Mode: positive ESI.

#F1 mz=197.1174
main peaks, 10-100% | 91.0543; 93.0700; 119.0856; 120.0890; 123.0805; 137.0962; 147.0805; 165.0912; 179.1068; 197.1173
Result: The ion is C11H17O3+. May be an in-source fragment. Retention time: 5.1 min.
Peak formulas, by exact mass: m/z 91.0543 C7H7+; m/z 93.0700 C7H9+; m/z 119.0856 C9H11+ (loss of C2H6O3); m/z 123.0805 C8H11O+ (loss of C3H6O2); m/z 137.0962 C9H13O+ (loss of C2H4O2); m/z 147.0805 C10H11O+ (loss of CH6O2); m/z 165.0912 C10H13O2+ (loss of CH4O); m/z 179.1068 C11H15O2+ (loss of H2O); m/z 197.1173 C11H17O3+ precursor

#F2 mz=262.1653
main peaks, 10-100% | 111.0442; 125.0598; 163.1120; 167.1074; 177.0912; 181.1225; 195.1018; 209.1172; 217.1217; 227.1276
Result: C12H24NO5+; most likely C12H20O5 as [M+NH4]+. No structure assigned. Retention time: 5.1 min.
Peak formulas, by exact mass: m/z 111.0442 C6H7O2+; m/z 125.0598 C7H9O2+; m/z 163.1120 C11H15O+ (loss of CH9NO4); m/z 167.1074 C10H15O2+ (loss of C2H9NO3); m/z 177.0912 C11H13O2+ (loss of CH11NO3); m/z 181.1225 C11H17O2+ (loss of CH7NO3); m/z 195.1018 C11H15O3+ (loss of CH9NO2); m/z 209.1172 C12H17O3+ (loss of 2 H2O + NH3); m/z 227.1276 C12H19O4+ (loss of H2O + NH3)

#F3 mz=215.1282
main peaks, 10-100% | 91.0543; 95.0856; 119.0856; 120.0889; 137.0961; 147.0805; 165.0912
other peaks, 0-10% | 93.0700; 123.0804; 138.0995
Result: C11H19O4+; most likely C11H18O4 as [M+H]+. No structure assigned. Retention time: 5.1 min.
Ranked candidates for C11H18O4 [M+H]+: 3-cyclohexyl-4-methoxy-4-oxobutanoic acid, COC(=O)C(CC(=O)O)C1CCCCC1 0.08; 2-(cyclohexylmethyl)-3-methoxy-3-oxopropanoic acid, COC(=O)C(CC1CCCCC1)C(=O)O 0.04; none of these 0.88
Peak formulas, by exact mass: m/z 91.0543 C7H7+; m/z 93.0700 C7H9+; m/z 95.0856 C7H11+; m/z 119.0856 C9H11+ (loss of C2H8O4); m/z 123.0804 C8H11O+ (loss of C3H8O3); m/z 137.0961 C9H13O+ (loss of C2H6O3); m/z 147.0805 C10H11O+ (loss of CH8O3); m/z 165.0912 C10H13O2+ (loss of CH6O2)

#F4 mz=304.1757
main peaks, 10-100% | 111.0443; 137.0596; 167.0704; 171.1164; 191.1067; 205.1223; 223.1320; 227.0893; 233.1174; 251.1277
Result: C14H26NO6+; most likely C14H22O6 as [M+NH4]+. No structure assigned. Retention time: 5.1 min.
Peak formulas, by exact mass: m/z 111.0443 C6H7O2+; m/z 137.0596 C8H9O2+; m/z 167.0704 C9H11O3+; m/z 171.1164 C13H15+; m/z 191.1067 C12H15O2+; m/z 205.1223 C13H17O2+ (loss of CH9NO4); m/z 223.1320 C13H19O3+ (loss of CH7NO3); m/z 233.1174 C14H17O3+ (loss of H9NO3); m/z 251.1277 C14H19O4+ (loss of 2 H2O + NH3)

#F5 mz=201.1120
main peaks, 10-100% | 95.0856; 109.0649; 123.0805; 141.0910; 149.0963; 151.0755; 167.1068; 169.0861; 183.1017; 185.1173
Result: The ion is C10H17O4+. Retention time: 5.1 min.
Peak formulas, by exact mass: m/z 95.0856 C7H11+; m/z 109.0649 C7H9O+ (loss of C3H8O3); m/z 123.0805 C8H11O+ (loss of C2H6O3); m/z 141.0910 C8H13O2+ (loss of C2H4O2); m/z 151.0755 C9H11O2+ (loss of CH6O2); m/z 169.0861 C9H13O3+ (loss of CH4O); m/z 183.1017 C10H15O3+ (loss of H2O)

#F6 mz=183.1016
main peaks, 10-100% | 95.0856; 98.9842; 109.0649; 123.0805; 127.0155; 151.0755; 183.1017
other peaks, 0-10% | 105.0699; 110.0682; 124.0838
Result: The ion is C10H15O3+. May be an in-source fragment of F5. Retention time: 5.1 min.
Peak formulas, by exact mass: m/z 95.0856 C7H11+ (loss of C3H4O3); m/z 105.0699 C8H9+ (loss of C2H6O3); m/z 109.0649 C7H9O+ (loss of C3H6O2); m/z 123.0805 C8H11O+ (loss of C2H4O2); m/z 151.0755 C9H11O2+ (loss of CH4O); m/z 183.1017 C10H15O3+ precursor

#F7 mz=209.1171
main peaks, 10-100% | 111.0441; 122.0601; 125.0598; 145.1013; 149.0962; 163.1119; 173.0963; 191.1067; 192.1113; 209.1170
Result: The ion is C12H17O3+. May be an in-source fragment of F2. Retention time: 5.1 min.
Peak formulas, by exact mass: m/z 111.0441 C6H7O2+ (loss of C6H10O); m/z 125.0598 C7H9O2+ (loss of C5H8O); m/z 145.1013 C11H13+ (loss of CH2O2 + H2O); m/z 149.0962 C10H13O+ (loss of C2H4O2); m/z 163.1119 C11H15O+ (loss of CH2O2); m/z 173.0963 C12H13O+ (loss of 2 H2O); m/z 191.1067 C12H15O2+ (loss of H2O); m/z 209.1170 C12H17O3+ precursor

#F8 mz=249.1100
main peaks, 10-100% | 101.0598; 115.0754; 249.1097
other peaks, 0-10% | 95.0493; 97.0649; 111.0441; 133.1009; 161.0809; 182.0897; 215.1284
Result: C12H18NaO4+; most likely C12H18O4 as [M+Na]+. No structure assigned. Retention time: 5.2 min.
Peak formulas, by exact mass: m/z 95.0493 C6H7O+; m/z 97.0649 C6H9O+; m/z 101.0598 C5H9O2+; m/z 111.0441 C6H7O2+; m/z 115.0754 C6H11O2+; m/z 133.1009 C10H13+; m/z 161.0809 C7H13O4+ (loss of C5H5Na); m/z 249.1097 C12H18NaO4+ precursor

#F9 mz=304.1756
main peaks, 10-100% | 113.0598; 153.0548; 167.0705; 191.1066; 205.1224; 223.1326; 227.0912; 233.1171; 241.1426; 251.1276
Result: C14H26NO6+; most likely C14H22O6 as [M+NH4]+. No structure assigned. Retention time: 5.2 min.
Peak formulas, by exact mass: m/z 113.0598 C6H9O2+; m/z 153.0548 C8H9O3+; m/z 167.0705 C9H11O3+; m/z 191.1066 C12H15O2+; m/z 205.1224 C13H17O2+ (loss of CH9NO4); m/z 223.1326 C13H19O3+ (loss of CH7NO3); m/z 227.0912 C11H15O5+ (loss of C3H11NO); m/z 233.1171 C14H17O3+ (loss of H9NO3); m/z 241.1426 C13H21O4+ (loss of CH5NO2); m/z 251.1276 C14H19O4+ (loss of 2 H2O + NH3)

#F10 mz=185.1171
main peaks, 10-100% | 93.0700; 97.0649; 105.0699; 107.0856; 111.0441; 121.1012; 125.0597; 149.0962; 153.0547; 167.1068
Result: The ion is C10H17O3+. Retention time: 5.2 min.
Peak formulas, by exact mass: m/z 93.0700 C7H9+ (loss of C3H8O3); m/z 97.0649 C6H9O+ (loss of C4H8O2); m/z 105.0699 C8H9+ (loss of C2H8O3); m/z 107.0856 C8H11+ (loss of C2H6O3); m/z 111.0441 C6H7O2+ (loss of C4H10O); m/z 121.1012 C9H13+ (loss of CH2O2 + H2O); m/z 125.0597 C7H9O2+ (loss of C3H8O); m/z 149.0962 C10H13O+ (loss of 2 H2O); m/z 167.1068 C10H15O2+ (loss of H2O)

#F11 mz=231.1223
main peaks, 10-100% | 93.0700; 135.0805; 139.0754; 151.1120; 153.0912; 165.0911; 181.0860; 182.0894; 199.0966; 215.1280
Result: C11H19O5+; most likely C11H18O5 as [M+H]+. No structure assigned. Retention time: 5.2 min.
Peak formulas, by exact mass: m/z 93.0700 C7H9+; m/z 135.0805 C9H11O+ (loss of C2H8O4); m/z 139.0754 C8H11O2+ (loss of C3H8O3); m/z 151.1120 C10H15O+ (loss of CH4O4); m/z 153.0912 C9H13O2+ (loss of C2H6O3); m/z 165.0911 C10H13O2+ (loss of CH6O3); m/z 181.0860 C10H13O3+ (loss of CH6O2); m/z 199.0966 C10H15O4+ (loss of CH4O)

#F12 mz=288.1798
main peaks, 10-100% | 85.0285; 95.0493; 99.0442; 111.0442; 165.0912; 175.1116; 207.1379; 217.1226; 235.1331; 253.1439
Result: C14H26NO5+; most likely C14H22O5 as [M+NH4]+. No structure assigned. Retention time: 5.3 min.
Peak formulas, by exact mass: m/z 85.0285 C4H5O2+; m/z 95.0493 C6H7O+; m/z 99.0442 C5H7O2+; m/z 111.0442 C6H7O2+; m/z 175.1116 C12H15O+; m/z 207.1379 C13H19O2+ (loss of CH7NO3); m/z 217.1226 C14H17O2+ (loss of H9NO3); m/z 235.1331 C14H19O3+ (loss of 2 H2O + NH3); m/z 253.1439 C14H21O4+ (loss of H2O + NH3)

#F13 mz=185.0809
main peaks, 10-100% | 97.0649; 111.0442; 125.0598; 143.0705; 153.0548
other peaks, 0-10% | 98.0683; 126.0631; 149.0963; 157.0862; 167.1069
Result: The ion is C9H13O4+. Retention time: 5.3 min.
Peak formulas, by exact mass: m/z 97.0649 C6H9O+ (loss of C3H4O3); m/z 111.0442 C6H7O2+ (loss of C3H6O2); m/z 125.0598 C7H9O2+ (loss of C2H4O2); m/z 143.0705 C7H11O3+ (loss of C2H2O); m/z 153.0548 C8H9O3+ (loss of CH4O); m/z 157.0862 C8H13O3+ (loss of CO)

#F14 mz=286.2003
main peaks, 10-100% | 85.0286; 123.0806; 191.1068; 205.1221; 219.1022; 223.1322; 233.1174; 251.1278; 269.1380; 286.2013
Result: The ion is C15H28NO4+. Retention time: 5.3 min.
Peak formulas, by exact mass: m/z 85.0286 C4H5O2+; m/z 123.0806 C8H11O+; m/z 191.1068 C12H15O2+ (loss of C3H13NO2); m/z 205.1221 C13H17O2+ (loss of C2H11NO2); m/z 223.1322 C13H19O3+ (loss of C2H9NO); m/z 286.2013 C15H28NO4+ precursor

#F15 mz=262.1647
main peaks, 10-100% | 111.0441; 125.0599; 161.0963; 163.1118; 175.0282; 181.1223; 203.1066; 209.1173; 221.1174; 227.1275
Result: The ion is C12H24NO5+. Retention time: 5.3 min.
Peak formulas, by exact mass: m/z 111.0441 C6H7O2+; m/z 125.0599 C7H9O2+; m/z 161.0963 C11H13O+; m/z 163.1118 C11H15O+ (loss of CH9NO4); m/z 181.1223 C11H17O2+ (loss of CH7NO3); m/z 209.1173 C12H17O3+ (loss of 2 H2O + NH3); m/z 227.1275 C12H19O4+ (loss of H2O + NH3)

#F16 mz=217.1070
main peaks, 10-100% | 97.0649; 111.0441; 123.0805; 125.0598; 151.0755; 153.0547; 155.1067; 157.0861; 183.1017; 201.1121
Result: C10H17O5+; most likely C10H16O5 as [M+H]+. No structure assigned. Retention time: 5.3 min.
Peak formulas, by exact mass: m/z 97.0649 C6H9O+; m/z 111.0441 C6H7O2+; m/z 123.0805 C8H11O+ (loss of C2H6O4); m/z 125.0598 C7H9O2+ (loss of C3H8O3); m/z 151.0755 C9H11O2+ (loss of CH6O3); m/z 153.0547 C8H9O3+ (loss of C2H8O2); m/z 155.1067 C9H15O2+ (loss of CH2O3); m/z 157.0861 C8H13O3+ (loss of C2H4O2)

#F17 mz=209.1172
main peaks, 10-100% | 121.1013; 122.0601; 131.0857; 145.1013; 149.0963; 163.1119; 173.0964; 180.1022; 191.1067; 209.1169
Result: The ion is C12H17O3+. Retention time: 5.3 min.
Peak formulas, by exact mass: m/z 121.1013 C9H13+ (loss of C3H4O3); m/z 131.0857 C10H11+ (loss of C2H6O3); m/z 145.1013 C11H13+ (loss of CH2O2 + H2O); m/z 149.0963 C10H13O+ (loss of C2H4O2); m/z 163.1119 C11H15O+ (loss of CH2O2); m/z 173.0964 C12H13O+ (loss of 2 H2O); m/z 191.1067 C12H15O2+ (loss of H2O); m/z 209.1169 C12H17O3+ precursor

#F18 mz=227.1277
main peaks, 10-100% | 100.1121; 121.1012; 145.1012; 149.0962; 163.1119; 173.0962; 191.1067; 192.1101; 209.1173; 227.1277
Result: C12H19O4+; most likely C12H18O4 as [M+H]+. No structure assigned. Retention time: 5.3 min.
Peak formulas, by exact mass: m/z 121.1012 C9H13+; m/z 145.1012 C11H13+ (loss of CH6O4); m/z 149.0962 C10H13O+ (loss of C2H6O3); m/z 163.1119 C11H15O+ (loss of CH2O2 + H2O); m/z 173.0962 C12H13O+ (loss of 3 H2O); m/z 191.1067 C12H15O2+ (loss of 2 H2O); m/z 209.1173 C12H17O3+ (loss of H2O); m/z 227.1277 C12H19O4+ precursor

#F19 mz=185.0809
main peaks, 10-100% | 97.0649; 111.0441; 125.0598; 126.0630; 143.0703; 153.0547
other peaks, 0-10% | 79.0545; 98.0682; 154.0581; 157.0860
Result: The ion is C9H13O4+. Retention time: 5.4 min.
Peak formulas, by exact mass: m/z 97.0649 C6H9O+ (loss of C3H4O3); m/z 111.0441 C6H7O2+ (loss of C3H6O2); m/z 125.0598 C7H9O2+ (loss of C2H4O2); m/z 143.0703 C7H11O3+ (loss of C2H2O); m/z 153.0547 C8H9O3+ (loss of CH4O); m/z 157.0860 C8H13O3+ (loss of CO)

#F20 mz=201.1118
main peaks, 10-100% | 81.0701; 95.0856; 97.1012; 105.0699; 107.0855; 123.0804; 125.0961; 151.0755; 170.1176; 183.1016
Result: The ion is C10H17O4+. Possibly an in-source product of F16. Retention time: 5.4 min.
Peak formulas, by exact mass: m/z 81.0701 C6H9+; m/z 95.0856 C7H11+; m/z 97.1012 C7H13+; m/z 105.0699 C8H9+ (loss of C2H8O4); m/z 107.0855 C8H11+ (loss of C2H6O4); m/z 123.0804 C8H11O+ (loss of C2H6O3); m/z 125.0961 C8H13O+ (loss of C2H4O3); m/z 151.0755 C9H11O2+ (loss of CH6O2); m/z 183.1016 C10H15O3+ (loss of H2O)

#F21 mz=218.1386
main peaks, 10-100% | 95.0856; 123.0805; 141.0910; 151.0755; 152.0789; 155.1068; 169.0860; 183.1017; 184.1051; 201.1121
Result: The ion is C10H20NO4+. Retention time: 5.4 min.
Peak formulas, by exact mass: m/z 95.0856 C7H11+; m/z 123.0805 C8H11O+ (loss of C2H9NO3); m/z 141.0910 C8H13O2+ (loss of C2H7NO2); m/z 151.0755 C9H11O2+ (loss of CH9NO2); m/z 155.1068 C9H15O2+ (loss of CH5NO2); m/z 169.0860 C9H13O3+ (loss of CH7NO); m/z 183.1017 C10H15O3+ (loss of H2O + NH3); m/z 201.1121 C10H17O4+ (loss of NH3)

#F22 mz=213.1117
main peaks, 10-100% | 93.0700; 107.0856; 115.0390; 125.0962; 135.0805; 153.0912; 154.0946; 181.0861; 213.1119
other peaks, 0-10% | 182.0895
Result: C11H17O4+; most likely C11H16O4 as [M+H]+. No structure assigned. Retention time: 5.4 min.
Peak formulas, by exact mass: m/z 93.0700 C7H9+; m/z 107.0856 C8H11+; m/z 115.0390 C5H7O3+ (loss of C6H10O); m/z 125.0962 C8H13O+ (loss of C3H4O3); m/z 135.0805 C9H11O+ (loss of C2H6O3); m/z 153.0912 C9H13O2+ (loss of C2H4O2); m/z 181.0861 C10H13O3+ (loss of CH4O); m/z 213.1119 C11H17O4+ precursor

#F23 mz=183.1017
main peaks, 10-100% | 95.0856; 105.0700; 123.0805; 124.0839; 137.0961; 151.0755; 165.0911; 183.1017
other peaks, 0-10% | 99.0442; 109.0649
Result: The ion is C10H15O3+. Possibly an in-source product of F21. Retention time: 5.4 min.
Peak formulas, by exact mass: m/z 95.0856 C7H11+ (loss of C3H4O3); m/z 99.0442 C5H7O2+ (loss of C5H8O); m/z 105.0700 C8H9+ (loss of C2H6O3); m/z 109.0649 C7H9O+ (loss of C3H6O2); m/z 123.0805 C8H11O+ (loss of C2H4O2); m/z 137.0961 C9H13O+ (loss of CH2O2); m/z 151.0755 C9H11O2+ (loss of CH4O); m/z 165.0911 C10H13O2+ (loss of H2O); m/z 183.1017 C10H15O3+ precursor

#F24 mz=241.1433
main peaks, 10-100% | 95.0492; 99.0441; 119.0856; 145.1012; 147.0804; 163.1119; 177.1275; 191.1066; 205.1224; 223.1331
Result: The ion is C13H21O4+. Retention time: 5.4 min.
Peak formulas, by exact mass: m/z 95.0492 C6H7O+; m/z 99.0441 C5H7O2+; m/z 119.0856 C9H11+; m/z 145.1012 C11H13+ (loss of C2H8O4); m/z 147.0804 C10H11O+ (loss of C3H10O3); m/z 163.1119 C11H15O+ (loss of C2H6O3); m/z 177.1275 C12H17O+ (loss of CH2O2 + H2O); m/z 191.1066 C12H15O2+ (loss of CH6O2); m/z 205.1224 C13H17O2+ (loss of 2 H2O); m/z 223.1331 C13H19O3+ (loss of H2O)

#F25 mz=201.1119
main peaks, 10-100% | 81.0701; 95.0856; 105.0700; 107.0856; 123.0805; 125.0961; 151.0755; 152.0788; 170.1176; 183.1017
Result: C10H17O4+; most likely C10H16O4 as [M+H]+. No structure assigned. Retention time: 5.5 min.
Peak formulas, by exact mass: m/z 81.0701 C6H9+; m/z 95.0856 C7H11+; m/z 105.0700 C8H9+ (loss of C2H8O4); m/z 107.0856 C8H11+ (loss of C2H6O4); m/z 123.0805 C8H11O+ (loss of C2H6O3); m/z 125.0961 C8H13O+ (loss of C2H4O3); m/z 151.0755 C9H11O2+ (loss of CH6O2); m/z 183.1017 C10H15O3+ (loss of H2O)

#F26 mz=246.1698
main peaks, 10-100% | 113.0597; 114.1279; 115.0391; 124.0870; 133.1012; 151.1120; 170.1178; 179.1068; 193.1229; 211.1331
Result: The ion is C12H24NO4+. Retention time: 5.5 min.
Peak formulas, by exact mass: m/z 113.0597 C6H9O2+; m/z 115.0391 C5H7O3+; m/z 133.1012 C10H13+; m/z 151.1120 C10H15O+ (loss of C2H9NO3); m/z 170.1178 C9H16NO2+ (loss of C3H8O2); m/z 179.1068 C11H15O2+ (loss of CH9NO2); m/z 193.1229 C12H17O2+ (loss of 2 H2O + NH3); m/z 211.1331 C12H19O3+ (loss of H2O + NH3)

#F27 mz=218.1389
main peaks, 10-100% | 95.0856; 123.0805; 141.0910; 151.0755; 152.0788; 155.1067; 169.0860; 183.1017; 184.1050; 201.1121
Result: The ion is C10H20NO4+. Retention time: 5.5 min.
Peak formulas, by exact mass: m/z 95.0856 C7H11+; m/z 123.0805 C8H11O+ (loss of C2H9NO3); m/z 141.0910 C8H13O2+ (loss of C2H7NO2); m/z 151.0755 C9H11O2+ (loss of CH9NO2); m/z 155.1067 C9H15O2+ (loss of CH5NO2); m/z 169.0860 C9H13O3+ (loss of CH7NO); m/z 183.1017 C10H15O3+ (loss of H2O + NH3); m/z 201.1121 C10H17O4+ (loss of NH3)

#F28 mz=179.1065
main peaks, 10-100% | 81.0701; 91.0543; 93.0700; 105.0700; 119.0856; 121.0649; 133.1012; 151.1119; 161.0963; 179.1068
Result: The ion is C11H15O2+. Retention time: 5.5 min.
Peak formulas, by exact mass: m/z 81.0701 C6H9+ (loss of C5H6O2); m/z 91.0543 C7H7+ (loss of C4H8O2); m/z 93.0700 C7H9+ (loss of C4H6O2); m/z 105.0700 C8H9+ (loss of C3H6O2); m/z 119.0856 C9H11+ (loss of C2H4O2); m/z 121.0649 C8H9O+ (loss of C3H6O); m/z 133.1012 C10H13+ (loss of CH2O2); m/z 151.1119 C10H15O+ (loss of CO); m/z 161.0963 C11H13O+ (loss of H2O); m/z 179.1068 C11H15O2+ precursor

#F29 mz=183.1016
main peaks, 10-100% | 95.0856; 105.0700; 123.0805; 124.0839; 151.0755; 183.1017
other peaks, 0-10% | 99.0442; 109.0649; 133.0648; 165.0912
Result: The ion is C10H15O3+. May be an in-source fragment. Retention time: 5.5 min.
Peak formulas, by exact mass: m/z 95.0856 C7H11+ (loss of C3H4O3); m/z 99.0442 C5H7O2+ (loss of C5H8O); m/z 105.0700 C8H9+ (loss of C2H6O3); m/z 109.0649 C7H9O+ (loss of C3H6O2); m/z 123.0805 C8H11O+ (loss of C2H4O2); m/z 133.0648 C9H9O+ (loss of CH6O2); m/z 151.0755 C9H11O2+ (loss of CH4O); m/z 165.0912 C10H13O2+ (loss of H2O); m/z 183.1017 C10H15O3+ precursor

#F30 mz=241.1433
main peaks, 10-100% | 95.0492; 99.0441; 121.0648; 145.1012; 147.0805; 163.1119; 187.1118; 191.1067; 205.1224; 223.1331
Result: The ion is C13H21O4+. Retention time: 5.5 min.
Peak formulas, by exact mass: m/z 95.0492 C6H7O+; m/z 99.0441 C5H7O2+; m/z 121.0648 C8H9O+; m/z 145.1012 C11H13+ (loss of C2H8O4); m/z 147.0805 C10H11O+ (loss of C3H10O3); m/z 163.1119 C11H15O+ (loss of C2H6O3); m/z 187.1118 C13H15O+ (loss of 3 H2O); m/z 191.1067 C12H15O2+ (loss of CH6O2); m/z 205.1224 C13H17O2+ (loss of 2 H2O); m/z 223.1331 C13H19O3+ (loss of H2O)

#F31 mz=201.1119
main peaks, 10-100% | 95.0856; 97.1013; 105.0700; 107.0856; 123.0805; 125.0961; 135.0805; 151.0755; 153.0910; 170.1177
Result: C10H17O4+; most likely C10H16O4 as [M+H]+. No structure assigned. Retention time: 5.6 min.
Peak formulas, by exact mass: m/z 95.0856 C7H11+; m/z 97.1013 C7H13+; m/z 105.0700 C8H9+ (loss of C2H8O4); m/z 107.0856 C8H11+ (loss of C2H6O4); m/z 123.0805 C8H11O+ (loss of C2H6O3); m/z 125.0961 C8H13O+ (loss of C2H4O3); m/z 135.0805 C9H11O+ (loss of CH6O3); m/z 151.0755 C9H11O2+ (loss of CH6O2); m/z 153.0910 C9H13O2+ (loss of CH4O2)

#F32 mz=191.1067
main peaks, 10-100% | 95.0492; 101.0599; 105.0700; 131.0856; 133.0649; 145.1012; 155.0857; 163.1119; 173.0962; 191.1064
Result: The ion is C12H15O2+. Retention time: 5.6 min.
Peak formulas, by exact mass: m/z 95.0492 C6H7O+ (loss of C6H8O); m/z 101.0599 C5H9O2+ (loss of C7H6); m/z 105.0700 C8H9+ (loss of C4H6O2); m/z 131.0856 C10H11+ (loss of C2H4O2); m/z 133.0649 C9H9O+ (loss of C3H6O); m/z 145.1012 C11H13+ (loss of CH2O2); m/z 155.0857 C12H11+ (loss of 2 H2O); m/z 163.1119 C11H15O+ (loss of CO); m/z 173.0962 C12H13O+ (loss of H2O); m/z 191.1064 C12H15O2+ precursor

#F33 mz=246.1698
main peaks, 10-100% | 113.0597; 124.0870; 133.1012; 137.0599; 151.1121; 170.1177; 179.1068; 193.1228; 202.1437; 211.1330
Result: The ion is C12H24NO4+. Retention time: 5.6 min.
Peak formulas, by exact mass: m/z 113.0597 C6H9O2+; m/z 133.1012 C10H13+; m/z 151.1121 C10H15O+ (loss of C2H9NO3); m/z 170.1177 C9H16NO2+ (loss of C3H8O2); m/z 179.1068 C11H15O2+ (loss of CH9NO2); m/z 193.1228 C12H17O2+ (loss of 2 H2O + NH3); m/z 202.1437 C10H20NO3+ (loss of C2H4O); m/z 211.1330 C12H19O3+ (loss of H2O + NH3)

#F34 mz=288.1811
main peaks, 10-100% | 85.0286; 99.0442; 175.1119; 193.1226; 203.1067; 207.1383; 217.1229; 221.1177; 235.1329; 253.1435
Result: C14H26NO5+; most likely C14H22O5 as [M+NH4]+. No structure assigned. Retention time: 5.6 min.
Peak formulas, by exact mass: m/z 85.0286 C4H5O2+; m/z 99.0442 C5H7O2+; m/z 175.1119 C12H15O+; m/z 193.1226 C12H17O2+ (loss of C2H9NO3); m/z 203.1067 C13H15O2+ (loss of CH11NO3); m/z 207.1383 C13H19O2+ (loss of CH7NO3); m/z 217.1229 C14H17O2+ (loss of H9NO3); m/z 221.1177 C13H17O3+ (loss of CH9NO2); m/z 235.1329 C14H19O3+ (loss of 2 H2O + NH3); m/z 253.1435 C14H21O4+ (loss of H2O + NH3)

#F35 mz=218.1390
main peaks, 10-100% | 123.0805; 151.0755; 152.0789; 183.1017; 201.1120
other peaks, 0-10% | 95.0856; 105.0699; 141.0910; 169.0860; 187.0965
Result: C10H20NO4+; most likely C10H16O4 as [M+NH4]+. No structure assigned. Retention time: 5.6 min.
Ranked candidates for C10H16O4 [M+NH4]+: methyl 5-(5-oxooxolan-2-yl)pentanoate, COC(=O)CCCCC1CCC(=O)O1 0.08; methyl 4-[(3R,5R)-5-methyl-2-oxooxolan-3-yl]butanoate, COC(=O)CCCC1CC(C)OC1=O 0.07; methyl 3-(2,2-dimethyl-5-oxooxolan-3-yl)propanoate, COC(=O)CCC1CC(=O)OC1(C)C 0.06; none of these 0.79
Peak formulas, by exact mass: m/z 95.0856 C7H11+; m/z 105.0699 C8H9+; m/z 123.0805 C8H11O+ (loss of C2H9NO3); m/z 141.0910 C8H13O2+ (loss of C2H7NO2); m/z 151.0755 C9H11O2+ (loss of CH9NO2); m/z 169.0860 C9H13O3+ (loss of CH7NO); m/z 183.1017 C10H15O3+ (loss of H2O + NH3); m/z 187.0965 C9H15O4+ (loss of CH5N); m/z 201.1120 C10H17O4+ (loss of NH3)

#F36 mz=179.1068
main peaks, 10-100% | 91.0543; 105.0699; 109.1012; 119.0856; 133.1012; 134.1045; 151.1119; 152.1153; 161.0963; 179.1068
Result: The ion is C11H15O2+. Co-elutes with F33, which gives this ion as a fragment: possibly formed in the source. Retention time: 5.6 min.
Peak formulas, by exact mass: m/z 91.0543 C7H7+ (loss of C4H8O2); m/z 105.0699 C8H9+ (loss of C3H6O2); m/z 109.1012 C8H13+ (loss of C3H2O2); m/z 119.0856 C9H11+ (loss of C2H4O2); m/z 133.1012 C10H13+ (loss of CH2O2); m/z 151.1119 C10H15O+ (loss of CO); m/z 161.0963 C11H13O+ (loss of H2O); m/z 179.1068 C11H15O2+ precursor

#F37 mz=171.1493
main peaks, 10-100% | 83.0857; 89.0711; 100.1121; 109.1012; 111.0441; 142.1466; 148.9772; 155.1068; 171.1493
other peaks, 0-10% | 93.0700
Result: C9H19N2O+; most likely C9H18N2O as [M+H]+. No structure assigned. Retention time: 5.6 min.
Peak formulas, by exact mass: m/z 83.0857 C6H11+ (loss of C3H8N2O); m/z 89.0711 C3H9N2O+ (loss of C6H10); m/z 93.0700 C7H9+ (loss of C2H10N2O); m/z 100.1121 C6H14N+ (loss of C3H5NO); m/z 109.1012 C8H13+ (loss of CH6N2O); m/z 171.1493 C9H19N2O+ precursor

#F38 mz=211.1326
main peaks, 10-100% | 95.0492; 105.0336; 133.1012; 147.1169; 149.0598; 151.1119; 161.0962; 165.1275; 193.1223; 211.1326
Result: The ion is C12H19O3+. Retention time: 5.6 min.
Peak formulas, by exact mass: m/z 95.0492 C6H7O+; m/z 105.0336 C7H5O+; m/z 133.1012 C10H13+ (loss of C2H6O3); m/z 147.1169 C11H15+ (loss of CH2O2 + H2O); m/z 149.0598 C9H9O2+ (loss of C3H10O); m/z 151.1119 C10H15O+ (loss of C2H4O2); m/z 161.0962 C11H13O+ (loss of CH6O2); m/z 165.1275 C11H17O+ (loss of CH2O2); m/z 193.1223 C12H17O2+ (loss of H2O); m/z 211.1326 C12H19O3+ precursor

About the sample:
Source given for the study: environmental samples
Instrument: Q Exactive
Preparation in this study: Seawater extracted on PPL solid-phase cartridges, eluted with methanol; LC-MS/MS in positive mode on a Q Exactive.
Extract: PPL solid-phase extraction
Method: positive mode
Material: seawater dissolved organic matter
Title: Marine DOM Hawaii K-Bay Survey
